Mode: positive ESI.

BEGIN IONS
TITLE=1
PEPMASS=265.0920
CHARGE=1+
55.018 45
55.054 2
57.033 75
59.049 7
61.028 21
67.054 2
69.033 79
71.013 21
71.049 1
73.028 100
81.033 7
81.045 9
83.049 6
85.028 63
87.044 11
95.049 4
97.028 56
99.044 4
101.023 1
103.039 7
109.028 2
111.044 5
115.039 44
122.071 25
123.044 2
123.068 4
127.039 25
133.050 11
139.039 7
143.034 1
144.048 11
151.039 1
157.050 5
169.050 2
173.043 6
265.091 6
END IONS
Fragments: 73.028 C3H5O2+, 69.033 C4H5O+. The ion is C10H17O8+. Observed at 0.8 min.

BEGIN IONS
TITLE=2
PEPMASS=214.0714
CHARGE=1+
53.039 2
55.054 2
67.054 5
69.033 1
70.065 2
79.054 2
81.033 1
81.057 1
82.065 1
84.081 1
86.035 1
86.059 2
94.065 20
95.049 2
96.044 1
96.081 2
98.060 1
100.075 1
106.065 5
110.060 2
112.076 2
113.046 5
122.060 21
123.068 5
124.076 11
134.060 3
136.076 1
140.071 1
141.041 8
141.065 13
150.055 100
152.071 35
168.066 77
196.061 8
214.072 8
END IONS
Likely formula C9H11NO5 ([M+H]+, ion C9H12NO5+). Observed at 0.9 min.
Candidates for C9H11NO5 [M+H]+, with the chance of each: Cc1ncc(CO)c(C(O)C(=O)O)c1O, p=0.09; 2-[3-hydroxy-4,5-bis(hydroxymethyl)-2-pyridinyl]acetic acid, O=C(O)Cc1ncc(CO)c(CO)c1O, p=0.08; none of these, p=0.83

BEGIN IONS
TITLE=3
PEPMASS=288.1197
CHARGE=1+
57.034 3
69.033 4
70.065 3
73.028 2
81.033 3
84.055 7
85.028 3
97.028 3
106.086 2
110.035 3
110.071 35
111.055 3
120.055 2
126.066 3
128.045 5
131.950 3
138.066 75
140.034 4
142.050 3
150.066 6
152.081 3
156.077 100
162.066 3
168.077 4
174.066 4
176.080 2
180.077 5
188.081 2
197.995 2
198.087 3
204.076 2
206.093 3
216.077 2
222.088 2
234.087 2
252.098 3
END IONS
Peaks explained: 156.077 C6H10N3O2+, 138.066 C6H8N3O+, 110.071 C5H8N3+, 84.055 C3H6N3+. Likely formula C11H17N3O6 ([M+H]+, ion C11H18N3O6+). Observed at 0.9 min.

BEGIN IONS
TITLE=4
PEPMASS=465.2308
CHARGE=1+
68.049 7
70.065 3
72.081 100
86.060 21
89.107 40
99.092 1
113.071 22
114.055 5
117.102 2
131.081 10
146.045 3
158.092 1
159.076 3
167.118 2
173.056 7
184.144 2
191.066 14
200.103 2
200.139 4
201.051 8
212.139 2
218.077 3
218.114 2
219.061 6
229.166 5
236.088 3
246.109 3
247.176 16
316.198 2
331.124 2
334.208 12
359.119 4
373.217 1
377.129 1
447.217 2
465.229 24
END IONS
Fragment formulas: 113.071 C5H9N2O+, 89.107 C4H13N2+, 86.060 C4H8NO+, 72.081 C4H10N+. Likely formula C17H32N6O9 ([M+H]+, ion C17H33N6O9+). Class: Carboxylic acids and derivatives. Observed at 1.0 min.
Candidates for C17H32N6O9 [M+H]+, with the chance of each: NCCCCNC(=O)C(CCCN(O)C=O)NC(=O)C(CO)NC(=O)C(N)C(O)C(=O)O (in silico), p=0.17; none of these, p=0.83

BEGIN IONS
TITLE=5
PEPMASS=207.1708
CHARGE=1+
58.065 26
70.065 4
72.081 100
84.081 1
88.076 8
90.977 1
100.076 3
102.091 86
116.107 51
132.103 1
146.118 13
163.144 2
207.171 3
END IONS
Fragments: 146.118 C7H16NO2+, 116.107 C6H14NO+, 102.091 C5H12NO+, 88.076 C4H10NO+, 72.081 C4H10N+, 58.065 C3H8N+. The ion is C9H23N2O3+. Class: Organonitrogen compounds. Observed at 0.7 min.

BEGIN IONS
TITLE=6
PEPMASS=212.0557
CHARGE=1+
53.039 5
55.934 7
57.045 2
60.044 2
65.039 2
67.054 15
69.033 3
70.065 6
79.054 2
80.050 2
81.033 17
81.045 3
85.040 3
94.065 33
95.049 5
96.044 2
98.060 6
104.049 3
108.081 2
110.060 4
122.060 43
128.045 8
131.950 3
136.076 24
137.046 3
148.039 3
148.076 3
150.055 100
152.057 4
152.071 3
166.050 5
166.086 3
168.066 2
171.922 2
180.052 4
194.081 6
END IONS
Main product ions: 150.055 C8H8NO2+, 122.060 C7H8NO+, 98.060 C5H8NO+, 94.065 C6H8N+, 81.033 C5H5O+, 67.054 C5H7+. Likely formula C9H9NO5 ([M+H]+, ion C9H10NO5+). Observed at 0.9 min.

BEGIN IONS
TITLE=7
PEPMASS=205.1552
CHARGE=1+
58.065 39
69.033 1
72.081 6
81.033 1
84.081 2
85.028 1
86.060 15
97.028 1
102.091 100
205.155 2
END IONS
Fragment formulas: 102.091 C5H12NO+, 86.060 C4H8NO+, 72.081 C4H10N+, 58.065 C3H8N+. The ion is C9H21N2O3+. Observed at 0.9 min.

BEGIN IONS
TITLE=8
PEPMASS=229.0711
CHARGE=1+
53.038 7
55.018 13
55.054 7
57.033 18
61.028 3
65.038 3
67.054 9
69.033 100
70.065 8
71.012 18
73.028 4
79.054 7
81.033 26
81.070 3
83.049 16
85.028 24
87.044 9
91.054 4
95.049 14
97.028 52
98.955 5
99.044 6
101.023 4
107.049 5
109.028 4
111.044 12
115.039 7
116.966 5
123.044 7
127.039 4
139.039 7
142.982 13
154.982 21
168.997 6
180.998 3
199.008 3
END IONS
Assigned ions: 97.028 C5H5O2+, 85.028 C4H5O2+, 81.033 C5H5O+, 71.012 C3H3O2+, 69.033 C4H5O+, 57.033 C3H5O+. The ion is C10H13O6+. Observed at 0.9 min.

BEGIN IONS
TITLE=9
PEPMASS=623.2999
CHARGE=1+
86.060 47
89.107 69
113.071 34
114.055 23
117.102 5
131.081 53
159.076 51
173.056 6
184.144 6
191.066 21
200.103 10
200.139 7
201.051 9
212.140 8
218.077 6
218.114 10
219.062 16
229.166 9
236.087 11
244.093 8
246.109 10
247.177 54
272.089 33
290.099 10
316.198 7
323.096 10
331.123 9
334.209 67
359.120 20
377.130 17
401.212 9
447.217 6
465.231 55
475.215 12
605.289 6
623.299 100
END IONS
Fragment formulas: 465.231 C17H33N6O9+, 334.209 C13H28N5O5+, 89.107 C4H13N2+. Likely formula C23H42N8O12 ([M+H]+, ion C23H43N8O12+). Class: Carboxylic acids and derivatives. Observed at 0.8 min.
Candidates for C23H42N8O12 [M+H]+, with the chance of each: Malleobactin X, NCCCCNC(=O)C(CCCN(O)C=O)NC(=O)C(CO)NC(=O)C(NC(=O)C(N)CCCN(O)C=O)C(O)C(=O)O, p=0.18; Malleobactin B, NCCCCNC(=O)C(CCCN(O)C=O)NC(=O)C(CO)NC(=O)C(NC(=O)C(CCCNO)NC=O)C(O)C(=O)O, p=0.15; none of these, p=0.67

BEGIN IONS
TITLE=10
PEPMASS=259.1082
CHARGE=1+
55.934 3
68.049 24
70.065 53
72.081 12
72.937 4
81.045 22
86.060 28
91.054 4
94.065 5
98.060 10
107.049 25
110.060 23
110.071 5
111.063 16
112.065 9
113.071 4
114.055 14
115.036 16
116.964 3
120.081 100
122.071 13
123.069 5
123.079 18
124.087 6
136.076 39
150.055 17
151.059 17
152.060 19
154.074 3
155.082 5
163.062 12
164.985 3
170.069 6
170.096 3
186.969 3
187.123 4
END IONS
Main product ions: 120.081 C8H10N+, 70.065 C4H8N+. The ion is C14H15N2O3+. Observed at 1.1 min.

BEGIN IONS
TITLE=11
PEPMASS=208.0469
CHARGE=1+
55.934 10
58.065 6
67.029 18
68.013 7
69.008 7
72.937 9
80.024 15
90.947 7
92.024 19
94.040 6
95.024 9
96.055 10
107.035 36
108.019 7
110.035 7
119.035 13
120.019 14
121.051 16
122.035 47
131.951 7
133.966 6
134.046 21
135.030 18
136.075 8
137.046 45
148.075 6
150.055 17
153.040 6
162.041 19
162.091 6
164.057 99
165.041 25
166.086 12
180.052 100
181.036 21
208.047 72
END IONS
Peaks explained: 180.052 C6H6N5O2+, 164.057 C6H6N5O+, 137.046 C5H5N4O+, 122.035 C5H4N3O+. Likely formula C7H5N5O3 ([M+H]+, ion C7H6N5O3+). Observed at 1.2 min.
Candidates for C7H5N5O3 [M+H]+, with the chance of each: Pterin-6-carboxylic acid, N=c1nc(O)c2nc(C(=O)O)cnc2[nH]1, p=0.23; none of these, p=0.77

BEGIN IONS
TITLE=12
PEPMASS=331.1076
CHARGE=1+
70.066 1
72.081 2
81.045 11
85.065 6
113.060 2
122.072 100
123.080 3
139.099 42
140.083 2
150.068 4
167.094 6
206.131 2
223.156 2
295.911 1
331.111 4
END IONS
Peaks explained: 122.072 C6H8N3+, 85.065 C5H9O+, 81.045 C4H5N2+. Likely formula C12H18N4O5S ([M+H]+, ion C12H19N4O5S+). Observed at 1.1 min.
Candidates for C12H18N4O5S [M+H]+, with the chance of each: CC(=C(CCO)S(=O)(=O)O)N(C=O)Cc1cnc(C)nc1N, p=0.34; none of these, p=0.66

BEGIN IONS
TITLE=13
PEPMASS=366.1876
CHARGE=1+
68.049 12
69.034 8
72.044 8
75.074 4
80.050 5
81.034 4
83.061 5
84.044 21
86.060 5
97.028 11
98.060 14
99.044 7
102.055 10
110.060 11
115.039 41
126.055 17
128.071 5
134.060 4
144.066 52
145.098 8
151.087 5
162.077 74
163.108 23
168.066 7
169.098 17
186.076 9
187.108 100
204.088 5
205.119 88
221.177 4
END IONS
Peaks explained: 205.119 C8H17N2O4+, 187.108 C8H15N2O3+. Likely formula C14H27N3O8 ([M+H]+, ion C14H28N3O8+). Class: Organooxygen compounds. Observed at 0.7 min.

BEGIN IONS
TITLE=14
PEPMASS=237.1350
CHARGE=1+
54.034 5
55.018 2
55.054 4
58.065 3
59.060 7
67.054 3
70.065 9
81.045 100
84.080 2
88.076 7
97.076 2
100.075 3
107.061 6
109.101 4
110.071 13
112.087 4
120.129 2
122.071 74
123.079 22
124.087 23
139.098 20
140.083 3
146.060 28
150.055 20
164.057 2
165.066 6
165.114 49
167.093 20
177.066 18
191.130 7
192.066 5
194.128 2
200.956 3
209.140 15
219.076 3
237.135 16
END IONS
Likely formula C11H16N4O2 ([M+H]+, ion C11H17N4O2+). Class: Diazines. Observed at 1.2 min.

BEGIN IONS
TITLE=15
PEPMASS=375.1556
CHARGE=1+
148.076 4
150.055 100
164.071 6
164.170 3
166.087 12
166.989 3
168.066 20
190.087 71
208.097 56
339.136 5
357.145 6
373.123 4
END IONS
Fragments: 208.097 C11H14NO3+, 190.087 C11H12NO2+, 150.055 C8H8NO2+. Likely formula C19H22N2O6 ([M+H]+, ion C19H23N2O6+). Observed at 1.2 min.

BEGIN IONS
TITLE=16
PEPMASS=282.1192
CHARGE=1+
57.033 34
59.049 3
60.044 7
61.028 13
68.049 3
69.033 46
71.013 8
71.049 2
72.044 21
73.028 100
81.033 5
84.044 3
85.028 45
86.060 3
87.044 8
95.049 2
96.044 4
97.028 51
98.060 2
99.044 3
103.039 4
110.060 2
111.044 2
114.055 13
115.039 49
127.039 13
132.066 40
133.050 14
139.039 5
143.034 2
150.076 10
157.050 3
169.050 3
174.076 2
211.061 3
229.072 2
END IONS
Main product ions: 97.028 C5H5O2+, 73.028 C3H5O2+. The ion is C10H20NO8+. Class: Organooxygen compounds. Observed at 0.8 min.

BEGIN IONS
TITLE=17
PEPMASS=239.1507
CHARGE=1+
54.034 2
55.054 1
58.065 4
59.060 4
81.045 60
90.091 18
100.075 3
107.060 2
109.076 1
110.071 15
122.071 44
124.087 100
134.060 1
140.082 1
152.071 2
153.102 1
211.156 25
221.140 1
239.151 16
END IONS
Main product ions: 124.087 C6H10N3+, 122.071 C6H8N3+, 81.045 C4H5N2+. The ion is C11H19N4O2+. Observed at 1.1 min.

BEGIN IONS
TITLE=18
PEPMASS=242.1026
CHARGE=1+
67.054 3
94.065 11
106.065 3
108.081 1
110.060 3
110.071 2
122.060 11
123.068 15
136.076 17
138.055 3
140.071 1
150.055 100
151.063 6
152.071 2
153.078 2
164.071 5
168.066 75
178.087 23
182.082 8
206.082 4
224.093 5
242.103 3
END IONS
Fragments: 178.087 C10H12NO2+, 168.066 C8H10NO3+, 150.055 C8H8NO2+. Likely formula C11H15NO5 ([M+H]+, ion C11H16NO5+). Class: Pyridines and derivatives. Observed at 0.9 min.

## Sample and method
Source: Burkholderia
Instrument: Orbitrap ID-X
Preparation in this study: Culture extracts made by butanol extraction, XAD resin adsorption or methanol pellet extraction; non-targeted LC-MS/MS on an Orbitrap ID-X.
Extract: butanol
Medium: M9
Method: Orbitrap ID-X LC-MS/MS
Study: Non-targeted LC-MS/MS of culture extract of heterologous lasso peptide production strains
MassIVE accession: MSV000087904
